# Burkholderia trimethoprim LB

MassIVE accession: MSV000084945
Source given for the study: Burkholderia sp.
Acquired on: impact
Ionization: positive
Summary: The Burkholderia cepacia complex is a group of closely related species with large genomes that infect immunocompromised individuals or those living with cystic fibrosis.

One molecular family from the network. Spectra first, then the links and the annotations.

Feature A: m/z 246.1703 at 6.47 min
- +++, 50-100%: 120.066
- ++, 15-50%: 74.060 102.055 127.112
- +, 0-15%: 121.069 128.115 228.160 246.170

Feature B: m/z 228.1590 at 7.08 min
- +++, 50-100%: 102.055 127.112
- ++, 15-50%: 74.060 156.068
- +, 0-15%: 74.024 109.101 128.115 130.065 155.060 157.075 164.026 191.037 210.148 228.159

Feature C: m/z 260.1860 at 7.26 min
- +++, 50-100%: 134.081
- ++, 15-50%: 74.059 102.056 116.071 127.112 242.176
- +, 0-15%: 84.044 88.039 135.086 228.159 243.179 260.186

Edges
A - B: 18.011 (+H2O)
C - A: 14.016 (+CH2)

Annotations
B: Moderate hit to C8-homoserine lactone, CCCCCCCC(=O)NC1CCOC1=O; C12H21NO3 as [M+H]+. The formula is firmer than the structure. Class: Organic acids and derivatives / Carboxylic acids and derivatives.
A: The ion is C12H24NO4+. Class: Carboxylic acids and derivatives.
C: The ion is C13H26NO4+. Class: Carboxylic acids and derivatives. Confidence 1.00.
